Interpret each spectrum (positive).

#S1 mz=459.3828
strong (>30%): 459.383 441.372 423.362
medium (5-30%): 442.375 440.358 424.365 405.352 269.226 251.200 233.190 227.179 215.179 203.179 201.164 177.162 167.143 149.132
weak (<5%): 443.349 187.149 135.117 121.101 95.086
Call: Composition C30H51O3+; not identified further. (p = 1.00). RT 9.9 min.
Annotated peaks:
- m/z 95.086 C7H11+
- m/z 167.143 C11H19O+
- m/z 177.162 C13H21+
- m/z 203.179 C15H23+
- m/z 215.179 C16H23+
- m/z 227.179 C17H23+
- m/z 233.190 C16H25O+
- m/z 251.200 C16H27O2+
- m/z 269.226 C20H29+
- m/z 405.352 C30H45+ (3 H2O lost)
- m/z 423.362 C30H47O+ (2 H2O lost)
- m/z 441.372 C30H49O2+ (H2O lost)
- m/z 443.349 C29H47O3+ (CH4 lost)
- m/z 459.383 C30H51O3+ precursor

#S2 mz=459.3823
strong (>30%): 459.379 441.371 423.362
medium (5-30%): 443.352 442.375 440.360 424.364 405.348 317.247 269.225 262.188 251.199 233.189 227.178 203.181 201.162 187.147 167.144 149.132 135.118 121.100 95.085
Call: Composition C30H51O3+; not identified further. (p = 1.00). RT 9.9 min.
Annotated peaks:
- m/z 95.085 C7H11+
- m/z 187.147 C14H19+
- m/z 201.162 C15H21+
- m/z 227.178 C17H23+
- m/z 233.189 C16H25O+
- m/z 251.199 C16H27O2+
- m/z 269.225 C20H29+
- m/z 317.247 C21H33O2+
- m/z 405.348 C30H45+ (3 H2O lost)
- m/z 423.362 C30H47O+ (2 H2O lost)
- m/z 441.371 C30H49O2+ (H2O lost)
- m/z 443.352 C29H47O3+ (CH4 lost)
- m/z 459.379 C30H51O3+ precursor

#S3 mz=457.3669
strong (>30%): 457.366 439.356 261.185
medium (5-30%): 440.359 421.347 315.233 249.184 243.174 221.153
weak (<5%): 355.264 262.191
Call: Composition C30H49O3+; not identified further. (p = 1.00). RT 9.9 min.
Annotated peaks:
- m/z 221.153 C14H21O2+
- m/z 243.174 C17H23O+
- m/z 249.184 C16H25O2+
- m/z 421.347 C30H45O+ (2 H2O lost)
- m/z 439.356 C30H47O2+ (H2O lost)
- m/z 457.366 C30H49O3+ precursor

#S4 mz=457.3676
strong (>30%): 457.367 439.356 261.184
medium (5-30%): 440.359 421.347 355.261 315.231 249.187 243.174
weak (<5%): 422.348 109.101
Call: Composition C30H49O3+; not identified further. (p = 1.00). RT 9.9 min.
Annotated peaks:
- m/z 109.101 C8H13+
- m/z 243.174 C17H23O+
- m/z 261.184 C17H25O2+
- m/z 315.231 C21H31O2+
- m/z 355.261 C24H35O2+
- m/z 421.347 C30H45O+ (2 H2O lost)
- m/z 439.356 C30H47O2+ (H2O lost)
- m/z 457.367 C30H49O3+ precursor

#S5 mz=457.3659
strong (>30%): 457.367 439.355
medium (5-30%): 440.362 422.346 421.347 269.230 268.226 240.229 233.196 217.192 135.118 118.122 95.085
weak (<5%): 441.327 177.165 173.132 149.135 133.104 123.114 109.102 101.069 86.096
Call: Composition C30H49O3+; not identified further. (p = 1.00). RT 10.0 min.
Annotated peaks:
- m/z 95.085 C7H11+
- m/z 421.347 C30H45O+ (2 H2O lost)
- m/z 439.355 C30H47O2+ (H2O lost)
- m/z 440.362 C30H48O2+•
- m/z 457.367 C30H49O3+ precursor
Candidates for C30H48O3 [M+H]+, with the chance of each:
- niloticin, CC(CC(O)C1OC1(C)C)C1CCC2(C)C3=CCC4C(C)(C)C(=O)CCC4(C)C3CCC12C, p=0.14
- Meliastatin 5, C=C(C)C(O)CCC(C)C1C(O)CC2(C)C3=CCC4C(C)(C)C(=O)CCC4(C)C3CCC12C, p=0.05
- Karavilagenin E, CC(C)=CC(O)CC(C)C1CCC2(C)C3C=CC45OCC3(CCC12C)C4CCC(O)C5(C)C, p=0.04
- not listed, p=0.77

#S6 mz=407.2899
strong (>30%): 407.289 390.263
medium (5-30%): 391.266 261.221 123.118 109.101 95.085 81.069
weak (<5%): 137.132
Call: Tentative composition C23H39N2O4+. (p = 0.68). RT 10.3 min.
Annotated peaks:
- m/z 81.069 C6H9+
- m/z 95.085 C7H11+
- m/z 109.101 C8H13+
- m/z 137.132 C10H17+
- m/z 261.221 C18H29O+
- m/z 390.263 C23H36NO4+ (NH3 lost)
- m/z 407.289 C23H39N2O4+ precursor

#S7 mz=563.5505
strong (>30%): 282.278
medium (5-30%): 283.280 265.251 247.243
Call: Composition C36H71N2O2+; not identified further. Class: Fatty Acyls. (p = 1.00). RT 10.3 min.
Annotated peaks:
- m/z 265.251 C18H33O+
- m/z 282.278 C18H36NO+

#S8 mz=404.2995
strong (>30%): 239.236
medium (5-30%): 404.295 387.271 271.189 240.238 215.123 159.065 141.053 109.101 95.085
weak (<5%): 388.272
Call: Likely formula C21H38O6 ([M+NH4]+, ion C21H42NO6+). (p = 0.83). RT 10.4 min.
Annotated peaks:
- m/z 95.085 C7H11+
- m/z 109.101 C8H13+
- m/z 141.053 C7H9O3+
- m/z 159.065 C7H11O4+
- m/z 239.236 C16H31O+
- m/z 271.189 C15H27O4+
- m/z 387.271 C21H39O6+ (NH3 lost)
- m/z 404.295 C21H42NO6+ precursor

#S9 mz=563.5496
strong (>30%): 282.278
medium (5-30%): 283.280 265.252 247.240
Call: Composition C36H71N2O2+; not identified further. (p = 1.00). RT 10.4 min.
Annotated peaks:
- m/z 247.240 C18H31+
- m/z 265.252 C18H33O+
- m/z 282.278 C18H36NO+

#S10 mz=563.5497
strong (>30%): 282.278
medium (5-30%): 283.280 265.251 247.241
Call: Composition C36H71N2O2+; not identified further. (p = 1.00). RT 10.4 min.
Annotated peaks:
- m/z 247.241 C18H31+
- m/z 265.251 C18H33O+
- m/z 282.278 C18H36NO+

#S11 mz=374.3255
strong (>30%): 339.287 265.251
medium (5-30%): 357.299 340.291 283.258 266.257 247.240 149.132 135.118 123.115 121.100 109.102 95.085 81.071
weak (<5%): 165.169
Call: Lipid MG 18:1 (C21H40O4, [M+NH4]+); chains and positions are not fixed. (p = 0.91). RT 10.4 min.
Annotated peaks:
- m/z 81.071 C6H9+
- m/z 95.085 C7H11+
- m/z 109.102 C8H13+
- m/z 247.240 C18H31+
- m/z 265.251 C18H33O+
- m/z 339.287 C21H39O3+ (H2O + NH3 lost)
- m/z 357.299 C21H41O4+ (NH3 lost)

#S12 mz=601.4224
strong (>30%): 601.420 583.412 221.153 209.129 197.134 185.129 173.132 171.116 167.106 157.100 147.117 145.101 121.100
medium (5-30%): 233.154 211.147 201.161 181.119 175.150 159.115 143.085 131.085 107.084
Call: Composition C40H57O4+; not identified further. (p = 1.00). RT 10.5 min.
Annotated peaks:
- m/z 131.085 C10H11+
- m/z 143.085 C11H11+
- m/z 145.101 C11H13+
- m/z 167.106 C10H15O2+
- m/z 171.116 C13H15+
- m/z 211.147 C16H19+
- m/z 221.153 C14H21O2+
- m/z 233.154 C15H21O2+
- m/z 583.412 C40H55O3+ (H2O lost)
- m/z 601.420 C40H57O4+ precursor

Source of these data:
Source given for the study: eudicotyledons
MS platform: Maxis II q-TOF
Preparation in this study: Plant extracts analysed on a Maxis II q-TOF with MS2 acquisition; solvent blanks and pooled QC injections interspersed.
Project: Various plant parts
MassIVE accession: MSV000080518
